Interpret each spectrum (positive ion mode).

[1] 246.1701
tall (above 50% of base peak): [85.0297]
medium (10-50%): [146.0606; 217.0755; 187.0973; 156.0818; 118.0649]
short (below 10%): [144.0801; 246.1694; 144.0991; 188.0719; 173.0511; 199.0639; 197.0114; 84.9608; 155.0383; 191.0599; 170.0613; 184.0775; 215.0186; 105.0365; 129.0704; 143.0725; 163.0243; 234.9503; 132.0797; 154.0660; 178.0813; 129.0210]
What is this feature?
Ion formula C12H24NO4+; adduct and structure open. It comes off at 83 s.
Peak formulas, by exact mass: 85.0297 = C4H5O2+; 118.0649 = C8H8N+; 129.0704 = C10H9+; 144.0801 = C10H10N+; 187.0973 = C9H15O4+ (C3H9N lost); 246.1694 = C12H24NO4+ (precursor)

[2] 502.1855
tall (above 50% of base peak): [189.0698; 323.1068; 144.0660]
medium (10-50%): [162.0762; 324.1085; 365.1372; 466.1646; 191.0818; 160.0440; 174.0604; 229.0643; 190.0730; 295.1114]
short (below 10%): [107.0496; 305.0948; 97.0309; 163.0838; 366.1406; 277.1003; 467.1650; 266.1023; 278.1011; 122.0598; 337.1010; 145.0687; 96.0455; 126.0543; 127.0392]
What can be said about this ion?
Likely formula C21H31N3O9S ([M+H]+, ion C21H32N3O9S+). Class: Carboxylic acids and derivatives. It comes off at 45 s.
Peak formulas, by exact mass: 96.0455 = C5H6NO+; 107.0496 = C7H7O+; 122.0598 = C7H8NO+; 126.0543 = C6H8NO2+; 127.0392 = C6H7O3+; 144.0660 = C6H10NO3+; 160.0440 = C6H10NO2S+; 162.0762 = C6H12NO4+; 174.0604 = C7H12NO2S+; 191.0818 = C10H11N2O2+; 277.1003 = C14H17N2O2S+; 466.1646 = C21H28N3O7S+ (2 H2O lost)

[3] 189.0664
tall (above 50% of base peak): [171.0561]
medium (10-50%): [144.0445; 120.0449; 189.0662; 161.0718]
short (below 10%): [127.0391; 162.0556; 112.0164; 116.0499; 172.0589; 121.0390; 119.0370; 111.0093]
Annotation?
Likely formula C10H8N2O2 ([M+H]+, ion C10H9N2O2+). It comes off at 99 s.
Peak formulas, by exact mass: 116.0499 = C8H6N+ (C2H3NO2 lost); 120.0449 = C7H6NO+ (C3H3NO lost); 121.0390 = C6H5N2O+ (C4H4O lost); 144.0445 = C9H6NO+ (CH3NO lost); 161.0718 = C9H9N2O+ (CO lost); 162.0556 = C9H8NO2+ (HCN lost); 171.0561 = C10H7N2O+ (H2O lost); 189.0662 = C10H9N2O2+ (precursor)

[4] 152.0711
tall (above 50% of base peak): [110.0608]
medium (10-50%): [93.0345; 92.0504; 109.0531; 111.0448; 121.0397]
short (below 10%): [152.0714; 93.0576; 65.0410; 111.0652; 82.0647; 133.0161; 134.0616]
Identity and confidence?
Ion formula C8H10NO2+; adduct and structure open. It comes off at 43 s.
Peak formulas, by exact mass: 82.0647 = C5H8N+ (C3H2O2 lost); 92.0504 = C6H6N+ (C2H4O2 lost); 93.0345 = C6H5O+ (C2H5NO lost); 110.0608 = C6H8NO+ (C2H2O lost); 111.0448 = C6H7O2+ (C2H3N lost); 152.0714 = C8H10NO2+ (precursor)

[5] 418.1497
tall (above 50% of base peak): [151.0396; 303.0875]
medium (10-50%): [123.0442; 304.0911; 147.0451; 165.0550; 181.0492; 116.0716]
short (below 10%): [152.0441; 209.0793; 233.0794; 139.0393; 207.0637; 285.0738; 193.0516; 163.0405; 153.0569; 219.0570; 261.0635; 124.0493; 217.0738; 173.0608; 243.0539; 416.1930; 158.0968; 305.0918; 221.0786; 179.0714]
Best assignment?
Likely formula C21H23NO8 ([M+H]+, ion C21H24NO8+). Class: Flavonoids. It comes off at 141 s.
Peak formulas, by exact mass: 116.0716 = C5H10NO2+; 123.0442 = C7H7O2+; 139.0393 = C7H7O3+; 147.0451 = C9H7O2+; 151.0396 = C8H7O3+; 163.0405 = C9H7O3+; 165.0550 = C9H9O3+; 181.0492 = C9H9O4+; 193.0516 = C10H9O4+; 207.0637 = C11H11O4+; 209.0793 = C11H13O4+; 233.0794 = C13H13O4+; 285.0738 = C16H13O5+; 303.0875 = C16H15O6+
Structure candidates for C21H23NO8 [M+H]+, most likely first: O=C(O)C1CCCN1Cc1c(O)cc(O)c2c1OC(c1ccc(O)c(O)c1)C(O)C2 (in silico), p=0.17; none of these, p=0.83

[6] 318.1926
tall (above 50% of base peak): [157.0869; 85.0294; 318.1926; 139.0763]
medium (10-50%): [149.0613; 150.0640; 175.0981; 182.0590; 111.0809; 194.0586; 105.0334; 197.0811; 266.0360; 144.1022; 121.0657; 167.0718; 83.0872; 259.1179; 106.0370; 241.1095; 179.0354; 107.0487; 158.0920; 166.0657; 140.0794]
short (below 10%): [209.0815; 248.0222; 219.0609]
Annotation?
Level 3: CAR 8:1;O2 | C15H27NO6 | [M+H]+. Only the carbons, unsaturation and extra oxygens of the chain are known. It comes off at 153 s.
Peak formulas, by exact mass: 83.0872 = C6H11+; 85.0294 = C4H5O2+; 105.0334 = C7H5O+; 107.0487 = C7H7O+; 111.0809 = C7H11O+; 121.0657 = C8H9O+; 139.0763 = C8H11O2+; 144.1022 = C7H14NO2+; 149.0613 = C9H9O2+; 157.0869 = C8H13O3+; 166.0657 = C12H8N+; 167.0718 = C9H11O3+; 175.0981 = C8H15O4+; 241.1095 = C12H17O5+ (C3H11NO lost); 259.1179 = C12H19O6+ (C3H9N lost); 318.1926 = C15H28NO6+ (precursor)

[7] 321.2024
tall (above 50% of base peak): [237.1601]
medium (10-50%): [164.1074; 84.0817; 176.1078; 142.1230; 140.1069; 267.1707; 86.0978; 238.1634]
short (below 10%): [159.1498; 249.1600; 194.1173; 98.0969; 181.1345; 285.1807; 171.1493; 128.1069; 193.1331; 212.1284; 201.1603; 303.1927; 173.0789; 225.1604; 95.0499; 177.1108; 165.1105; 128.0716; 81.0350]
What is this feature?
Likely formula C14H28N2O6 ([M+H]+, ion C14H29N2O6+). It comes off at 23 s.
Peak formulas, by exact mass: 84.0817 = C5H10N+; 86.0978 = C5H12N+; 98.0969 = C6H12N+; 128.1069 = C7H14NO+; 140.1069 = C8H14NO+; 142.1230 = C8H16NO+; 159.1498 = C8H19N2O+; 164.1074 = C10H14NO+; 171.1493 = C9H19N2O+; 176.1078 = C11H14NO+; 193.1331 = C11H17N2O+; 194.1173 = C11H16NO2+; 237.1601 = C13H21N2O2+ (CH8O4 lost); 249.1600 = C14H21N2O2+ (H8O4 lost); 267.1707 = C14H23N2O3+ (3 H2O lost); 285.1807 = C14H25N2O4+ (2 H2O lost)
Structure candidates for C14H28N2O6 [M+H]+, most likely first: CCC(=O)NCCCCCNCC(=O)C(O)C(O)C(O)CO (in silico), p=0.20; none of these, p=0.80

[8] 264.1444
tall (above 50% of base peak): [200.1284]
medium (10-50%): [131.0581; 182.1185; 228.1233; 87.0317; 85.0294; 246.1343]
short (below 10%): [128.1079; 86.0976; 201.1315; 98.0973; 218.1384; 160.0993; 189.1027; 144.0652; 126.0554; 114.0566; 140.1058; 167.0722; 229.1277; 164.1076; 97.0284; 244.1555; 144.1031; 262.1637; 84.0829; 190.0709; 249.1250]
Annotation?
Likely formula C11H21NO6 ([M+H]+, ion C11H22NO6+). Class: Carboxylic acids and derivatives. It comes off at 26 s.
Peak formulas, by exact mass: 85.0294 = C4H5O2+; 86.0976 = C5H12N+; 98.0973 = C6H12N+; 126.0554 = C6H8NO2+; 128.1079 = C7H14NO+; 144.0652 = C6H10NO3+; 182.1185 = C10H16NO2+ (CH6O4 lost); 200.1284 = C10H18NO3+ (CH2O2 + H2O lost); 218.1384 = C10H20NO4+ (CH2O2 lost); 228.1233 = C11H18NO4+ (2 H2O lost); 246.1343 = C11H20NO5+ (H2O lost)
Structure candidates for C11H21NO6 [M+H]+, most likely first: CC(C)CC(NCC(=O)C(O)C(O)CO)C(=O)O, p=0.19; CC(C)CC(NCC1(O)OCC(O)C1O)C(=O)O (in silico), p=0.16; none of these, p=0.65

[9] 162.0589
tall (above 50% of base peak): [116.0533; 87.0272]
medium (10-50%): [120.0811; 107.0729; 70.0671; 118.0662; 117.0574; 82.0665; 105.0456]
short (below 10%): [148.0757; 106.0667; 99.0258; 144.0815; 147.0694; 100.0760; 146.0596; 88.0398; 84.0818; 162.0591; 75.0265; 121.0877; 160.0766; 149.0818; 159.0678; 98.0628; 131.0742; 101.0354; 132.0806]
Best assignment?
Likely formula C6H11NO2S ([M+H]+, ion C6H12NO2S+). Class: Carboxylic acids and derivatives. It comes off at 25 s.
Peak formulas, by exact mass: 70.0671 = C4H8N+ (C2H4O2S lost); 75.0265 = C3H7S+ (C3H5NO2 lost); 82.0665 = C5H8N+ (CH4O2S lost); 84.0818 = C5H10N+ (CH2O2S lost); 87.0272 = C4H7S+ (C2H5NO2 lost); 88.0398 = C3H6NO2+ (C3H6S lost); 99.0258 = C5H7S+ (CH5NO2 lost); 100.0760 = C5H10NO+ (CH2OS lost); 116.0533 = C5H10NS+ (CH2O2 lost); 162.0591 = C6H12NO2S+ (precursor)
Structure candidates for C6H11NO2S [M+H]+, most likely first: 5,5-Dimethyl-1,3-thiazolane-4-carboxylic acid, CC1(C)SCNC1C(=O)O, p=0.38; NC1(C(=O)O)CCSCC1, p=0.06; CC1(C)NC(C(=O)O)CS1, p=0.05; none of these, p=0.51

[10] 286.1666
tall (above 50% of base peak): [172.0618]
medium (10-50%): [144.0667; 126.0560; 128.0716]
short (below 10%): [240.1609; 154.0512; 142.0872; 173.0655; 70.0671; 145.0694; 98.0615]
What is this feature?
Likely formula C14H23NO5 ([M+H]+, ion C14H24NO5+). Class: Carboxylic acids and derivatives. It comes off at 162 s.
Peak formulas, by exact mass: 126.0560 = C6H8NO2+; 128.0716 = C6H10NO2+; 142.0872 = C7H12NO2+; 144.0667 = C6H10NO3+; 154.0512 = C7H8NO3+; 172.0618 = C7H10NO4+; 240.1609 = C13H22NO3+ (CH2O2 lost)

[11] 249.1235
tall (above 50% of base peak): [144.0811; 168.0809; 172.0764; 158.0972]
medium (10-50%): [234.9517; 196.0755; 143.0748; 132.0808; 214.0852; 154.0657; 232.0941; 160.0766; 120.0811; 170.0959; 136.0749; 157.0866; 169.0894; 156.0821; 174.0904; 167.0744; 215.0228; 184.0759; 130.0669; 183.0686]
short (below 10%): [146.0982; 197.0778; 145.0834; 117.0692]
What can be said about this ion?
Likely formula C13H16N2O3 ([M+H]+, ion C13H17N2O3+). It comes off at 69 s.
Peak formulas, by exact mass: 117.0692 = C9H9+; 120.0811 = C8H10N+; 130.0669 = C9H8N+; 132.0808 = C9H10N+; 136.0749 = C8H10NO+; 144.0811 = C10H10N+; 146.0982 = C10H12N+; 154.0657 = C11H8N+ (C2H9NO3 lost); 156.0821 = C11H10N+ (C2H7NO3 lost); 157.0866 = C8H13O3+ (C5H4N2 lost); 158.0972 = C11H12N+ (C2H5NO3 lost); 160.0766 = C10H10NO+ (C3H7NO2 lost); 168.0809 = C12H10N+ (CH7NO3 lost); 170.0959 = C12H12N+ (CH5NO3 lost); 172.0764 = C11H10NO+ (C2H7NO2 lost); 174.0904 = C11H12NO+ (C2H5NO2 lost); 184.0759 = C12H10NO+ (CH7NO2 lost); 196.0755 = C13H10NO+ (2 H2O + NH3 lost); 214.0852 = C13H12NO2+ (H2O + NH3 lost)
Structure candidates for C13H16N2O3 [M+H]+, most likely first: 2-amino-3-[2-(2-hydroxyethyl)-1H-indol-3-yl]propanoic acid, NC(Cc1c(CCO)[nH]c2ccccc12)C(=O)O, p=0.26; NC(CC12COCC1Nc1ccccc12)C(=O)O, p=0.06; NC(CC12CCOC1Nc1ccccc12)C(=O)O, p=0.04; NC(CC12OCCC1Nc1ccccc12)C(=O)O, p=0.04; none of these, p=0.60

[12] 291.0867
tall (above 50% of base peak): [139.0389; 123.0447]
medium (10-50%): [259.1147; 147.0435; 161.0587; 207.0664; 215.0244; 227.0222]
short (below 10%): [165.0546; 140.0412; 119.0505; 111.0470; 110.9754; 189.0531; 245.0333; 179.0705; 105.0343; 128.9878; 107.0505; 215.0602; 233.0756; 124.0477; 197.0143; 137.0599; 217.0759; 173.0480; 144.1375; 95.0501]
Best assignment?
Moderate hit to epicatechin, C1(O)Cc2c(O)cc(O)cc2OC1c1ccc(O)c(O)c1; C15H14O6 as [M+H]+. The formula is firmer than the structure. The spectrum does not separate it from 3`,4,4`,5,7-Pentahydroxyflavan (Oc1cc(O)c2c(c1)OC(c1ccc(O)c(O)c1)CC2O). (Phenylpropanoids and polyketides / Flavonoids). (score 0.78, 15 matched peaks). It comes off at 85 s.
Peak formulas, by exact mass: 95.0501 = C6H7O+; 119.0505 = C8H7O+; 123.0447 = C7H7O2+; 137.0599 = C8H9O2+; 139.0389 = C7H7O3+; 147.0435 = C9H7O2+; 161.0587 = C10H9O2+; 165.0546 = C9H9O3+; 179.0705 = C10H11O3+; 189.0531 = C11H9O3+; 207.0664 = C11H11O4+ (C4H4O2 lost)

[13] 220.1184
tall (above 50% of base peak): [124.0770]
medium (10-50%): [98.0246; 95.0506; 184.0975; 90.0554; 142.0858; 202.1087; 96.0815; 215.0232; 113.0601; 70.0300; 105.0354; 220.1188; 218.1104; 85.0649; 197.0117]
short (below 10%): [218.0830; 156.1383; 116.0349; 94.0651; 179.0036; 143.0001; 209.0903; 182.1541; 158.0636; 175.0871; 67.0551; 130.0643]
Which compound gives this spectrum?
[M+H]+ of C9H17NO5: pantothenic acid, CC(C)(CO)C(O)C(=O)NCCC(=O)O. Class: Organooxygen compounds. It comes off at 35 s.
Peak formulas, by exact mass: 67.0551 = C5H7+; 70.0300 = C3H4NO+; 85.0649 = C5H9O+; 90.0554 = C3H8NO2+; 94.0651 = C6H8N+; 95.0506 = C6H7O+; 96.0815 = C6H10N+; 98.0246 = C4H4NO2+; 105.0354 = C7H5O+; 113.0601 = C6H9O2+; 116.0349 = C4H6NO3+; 124.0770 = C7H10NO+ (C2H8O4 lost); 130.0643 = C9H8N+ (H10O5 lost); 142.0858 = C7H12NO2+ (C2H6O3 lost); 184.0975 = C9H14NO3+ (2 H2O lost); 202.1087 = C9H16NO4+ (H2O lost); 220.1188 = C9H18NO5+ (precursor)
Structure candidates for C9H17NO5 [M+H]+, most likely first: pantothenic acid, CC(C)(CO)C(O)C(=O)NCCC(=O)O, p=0.90; none of these, p=0.10

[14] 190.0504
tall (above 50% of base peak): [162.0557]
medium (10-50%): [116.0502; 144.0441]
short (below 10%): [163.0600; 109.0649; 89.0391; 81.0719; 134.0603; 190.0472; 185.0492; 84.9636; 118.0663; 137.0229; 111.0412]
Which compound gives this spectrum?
Level 2: Kynurenic acid | C10H7NO3 | [M+H]+ | O=C(O)c1cc(=O)c2ccccc2[nH]1 Could also be 1-oxo-1,2-dihydroisoquinoline-3-carboxylic acid (O=C(O)c1cc2ccccc2c(=O)[nH]1). Class: Organoheterocyclic compounds / Quinolines and derivatives. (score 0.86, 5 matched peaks). It comes off at 76 s.
Peak formulas, by exact mass: 89.0391 = C7H5+; 116.0502 = C8H6N+ (C2H2O3 lost); 134.0603 = C8H8NO+ (C2O2 lost); 144.0441 = C9H6NO+ (CH2O2 lost); 162.0557 = C9H8NO2+ (CO lost)

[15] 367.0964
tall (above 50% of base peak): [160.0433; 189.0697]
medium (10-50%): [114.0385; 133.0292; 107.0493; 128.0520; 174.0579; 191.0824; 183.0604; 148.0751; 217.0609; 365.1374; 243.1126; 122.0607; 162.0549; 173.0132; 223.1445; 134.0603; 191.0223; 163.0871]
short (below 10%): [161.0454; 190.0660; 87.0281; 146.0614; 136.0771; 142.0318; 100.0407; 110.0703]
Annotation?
Likely formula C16H18N2O6S ([M+H]+, ion C16H19N2O6S+). It comes off at 28 s.
Peak formulas, by exact mass: 87.0281 = C4H7S+; 100.0407 = C4H6NO2+; 107.0493 = C7H7O+; 114.0385 = C5H8NS+; 122.0607 = C7H8NO+; 128.0520 = C6H10NS+; 133.0292 = C8H5O2+; 134.0603 = C8H8NO+; 136.0771 = C8H10NO+; 142.0318 = C6H8NOS+; 146.0614 = C9H8NO+; 148.0751 = C9H10NO+; 160.0433 = C6H10NO2S+; 162.0549 = C9H8NO2+; 163.0871 = C9H11N2O+; 173.0132 = C3H9O6S+; 174.0579 = C7H12NO2S+; 190.0660 = C14H8N+; 191.0824 = C10H11N2O2+; 217.0609 = C11H9N2O3+; 243.1126 = C14H15N2O2+

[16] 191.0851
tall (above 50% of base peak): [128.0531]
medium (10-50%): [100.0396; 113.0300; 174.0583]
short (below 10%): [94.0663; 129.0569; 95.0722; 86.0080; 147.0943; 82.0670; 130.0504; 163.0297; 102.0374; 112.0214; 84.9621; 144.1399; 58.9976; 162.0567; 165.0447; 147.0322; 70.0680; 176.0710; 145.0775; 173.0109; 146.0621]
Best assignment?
Tentative composition C7H15N2O2S+. It comes off at 31 s.
Peak formulas, by exact mass: 82.0670 = C5H8N+; 86.0080 = C3H4NS+; 94.0663 = C6H8N+ (CH7NO2S lost); 100.0396 = C4H6NO2+ (C3H9NS lost); 128.0531 = C6H10NS+ (CH5NO2 lost); 147.0943 = C6H15N2S+ (CO2 lost); 174.0583 = C7H12NO2S+ (NH3 lost)

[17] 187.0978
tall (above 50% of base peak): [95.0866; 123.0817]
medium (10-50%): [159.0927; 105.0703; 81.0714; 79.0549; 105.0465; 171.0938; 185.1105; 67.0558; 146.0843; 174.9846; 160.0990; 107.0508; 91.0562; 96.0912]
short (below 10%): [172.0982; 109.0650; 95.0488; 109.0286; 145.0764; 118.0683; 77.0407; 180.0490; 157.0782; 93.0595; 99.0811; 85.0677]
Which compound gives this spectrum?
Likely formula C9H14O4 ([M+H]+, ion C9H15O4+). It comes off at 158 s.
Peak formulas, by exact mass: 67.0558 = C5H7+; 79.0549 = C6H7+; 81.0714 = C6H9+; 91.0562 = C7H7+ (C2H8O4 lost); 95.0488 = C6H7O+ (C3H8O3 lost); 95.0866 = C7H11+ (C2H4O4 lost); 99.0811 = C6H11O+ (C3H4O3 lost); 105.0703 = C8H9+ (CH6O4 lost); 107.0508 = C7H7O+ (C2H8O3 lost); 109.0286 = C6H5O2+ (C3H10O2 lost); 109.0650 = C7H9O+ (C2H6O3 lost); 123.0817 = C8H11O+ (CH2O2 + H2O lost)

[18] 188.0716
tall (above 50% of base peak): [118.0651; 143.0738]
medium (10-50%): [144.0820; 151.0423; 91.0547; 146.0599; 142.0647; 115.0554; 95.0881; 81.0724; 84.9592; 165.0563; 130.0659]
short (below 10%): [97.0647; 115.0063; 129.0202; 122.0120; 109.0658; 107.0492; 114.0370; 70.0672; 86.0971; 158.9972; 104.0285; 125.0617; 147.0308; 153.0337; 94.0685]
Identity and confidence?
Ion formula C11H10NO2+; adduct and structure open. It comes off at 53 s.
Peak formulas, by exact mass: 91.0547 = C7H7+ (C4H3NO2 lost); 107.0492 = C7H7O+ (C4H3NO lost); 115.0554 = C9H7+ (C2H3NO2 lost); 118.0651 = C8H8N+ (C3H2O2 lost); 130.0659 = C9H8N+ (C2H2O2 lost); 142.0647 = C10H8N+ (CH2O2 lost); 144.0820 = C10H10N+ (CO2 lost); 146.0599 = C9H8NO+ (C2H2O lost)

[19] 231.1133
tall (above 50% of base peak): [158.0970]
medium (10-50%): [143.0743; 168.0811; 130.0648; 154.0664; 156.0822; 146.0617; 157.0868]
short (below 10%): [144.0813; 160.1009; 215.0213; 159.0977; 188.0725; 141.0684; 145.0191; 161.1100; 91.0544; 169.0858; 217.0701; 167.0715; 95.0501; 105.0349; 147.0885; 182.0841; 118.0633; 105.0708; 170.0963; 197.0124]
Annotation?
Level 3: C13H14N2O2 | [M+H]+ | Tetrahydroharman-3-carboxylic acid or isomer | CC1NC(C(=O)O)Cc2c1[nH]c1ccccc21. Class: Alkaloids and derivatives / Harmala alkaloids. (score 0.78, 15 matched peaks). It comes off at 145 s.
Peak formulas, by exact mass: 130.0648 = C9H8N+; 144.0813 = C10H10N+ (C3H5NO2 lost); 146.0617 = C9H8NO+ (C4H7NO lost); 154.0664 = C11H8N+ (C2H7NO2 lost); 156.0822 = C11H10N+ (C2H5NO2 lost); 158.0970 = C11H12N+ (C2H3NO2 lost); 168.0811 = C12H10N+ (CH5NO2 lost); 170.0963 = C12H12N+ (CH3NO2 lost); 188.0725 = C11H10NO2+ (C2H5N lost)

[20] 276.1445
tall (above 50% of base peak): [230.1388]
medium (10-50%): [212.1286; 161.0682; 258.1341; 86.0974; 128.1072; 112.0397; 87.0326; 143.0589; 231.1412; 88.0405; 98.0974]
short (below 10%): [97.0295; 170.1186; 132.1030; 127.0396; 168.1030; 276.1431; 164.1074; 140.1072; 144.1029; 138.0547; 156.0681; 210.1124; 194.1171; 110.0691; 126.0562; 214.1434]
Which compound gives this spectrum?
Ion formula C12H22NO6+; adduct and structure open. Class: Carboxylic acids and derivatives. It comes off at 24 s.
Peak formulas, by exact mass: 86.0974 = C5H12N+; 88.0405 = C3H6NO2+; 97.0295 = C5H5O2+; 98.0974 = C6H12N+; 112.0397 = C5H6NO2+; 126.0562 = C6H8NO2+; 127.0396 = C6H7O3+; 128.1072 = C7H14NO+; 132.1030 = C6H14NO2+; 138.0547 = C7H8NO2+; 140.1072 = C8H14NO+; 144.1029 = C7H14NO2+; 164.1074 = C10H14NO+; 168.1030 = C9H14NO2+; 170.1186 = C9H16NO2+; 194.1171 = C11H16NO2+ (CH6O4 lost); 210.1124 = C11H16NO3+ (CH6O3 lost); 212.1286 = C11H18NO3+ (CH2O2 + H2O lost); 214.1434 = C11H20NO3+ (CH2O3 lost); 230.1388 = C11H20NO4+ (CH2O2 lost); 258.1341 = C12H20NO5+ (H2O lost); 276.1431 = C12H22NO6+ (precursor)

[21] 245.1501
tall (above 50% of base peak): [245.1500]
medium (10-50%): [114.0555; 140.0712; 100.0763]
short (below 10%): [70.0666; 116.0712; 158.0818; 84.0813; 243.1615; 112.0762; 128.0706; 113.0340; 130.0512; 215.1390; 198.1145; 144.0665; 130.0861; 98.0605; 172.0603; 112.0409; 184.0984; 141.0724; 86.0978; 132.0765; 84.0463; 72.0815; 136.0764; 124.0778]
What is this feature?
Likely formula C11H21N2O4 ([M]+, ion C11H21N2O4+). Class: Carboxylic acids and derivatives. It comes off at 21 s.
Peak formulas, by exact mass: 70.0666 = C4H8N+; 72.0815 = C4H10N+; 84.0463 = C4H6NO+; 84.0813 = C5H10N+; 86.0978 = C5H12N+; 98.0605 = C5H8NO+; 100.0763 = C5H10NO+; 112.0409 = C5H6NO2+; 112.0762 = C6H10NO+; 113.0340 = C4H5N2O2+; 114.0555 = C5H8NO2+; 116.0712 = C5H10NO2+; 124.0778 = C7H10NO+; 128.0706 = C6H10NO2+; 130.0512 = C5H8NO3+; 130.0861 = C6H12NO2+; 136.0764 = C8H10NO+; 140.0712 = C7H10NO2+; 144.0665 = C6H10NO3+; 158.0818 = C7H12NO3+ (C4H9NO lost); 172.0603 = C7H10NO4+ (C4H11N lost); 184.0984 = C9H14NO3+ (C2H7NO lost); 198.1145 = C10H16NO3+ (CH5NO lost); 215.1390 = C10H19N2O3+ (CH2O lost); 245.1500 = C11H21N2O4+ (precursor)
Structure candidates for C11H21N2O4 [M]+, most likely first: C[N+](C)(C)C(CO)C(=O)N1CCCC1C(=O)O (in silico), p=0.18; none of these, p=0.82

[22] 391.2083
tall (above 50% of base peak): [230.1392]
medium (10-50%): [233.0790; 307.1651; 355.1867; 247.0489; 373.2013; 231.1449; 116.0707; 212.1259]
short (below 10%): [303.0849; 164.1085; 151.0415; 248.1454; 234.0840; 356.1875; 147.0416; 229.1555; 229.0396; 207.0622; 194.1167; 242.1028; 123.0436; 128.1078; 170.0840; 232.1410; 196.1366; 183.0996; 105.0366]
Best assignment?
Likely formula C17H30N2O8 ([M+H]+, ion C17H31N2O8+). Class: Carboxylic acids and derivatives. It comes off at 78 s.
Peak formulas, by exact mass: 116.0707 = C5H10NO2+; 123.0436 = C7H7O2+; 128.1078 = C7H14NO+; 147.0416 = C4H7N2O4+; 164.1085 = C10H14NO+; 183.0996 = C5H15N2O5+; 194.1167 = C11H16NO2+; 207.0622 = C6H11N2O6+; 229.1555 = C11H21N2O3+; 230.1392 = C11H20NO4+; 233.0790 = C8H13N2O6+; 242.1028 = C11H16NO5+; 307.1651 = C16H23N2O4+ (CH8O4 lost); 355.1867 = C17H27N2O6+ (2 H2O lost); 373.2013 = C17H29N2O7+ (H2O lost)
Structure candidates for C17H30N2O8 [M+H]+, most likely first: CC(C)CC(NCC(=O)C(O)C(O)C(O)CO)C(=O)N1CCCC1C(=O)O (in silico), p=0.16; none of these, p=0.84

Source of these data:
Organism or sample type: Homo sapiens
Mass spectrometer: impact
Clinical group: healthy
Method: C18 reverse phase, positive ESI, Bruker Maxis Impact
Extract: methanol-water (1:1)
Material: feces
Project: SEED Grants - - Fecal
Keywords: GNPS, SEED Grants, Metabolomics, Fecal
Repository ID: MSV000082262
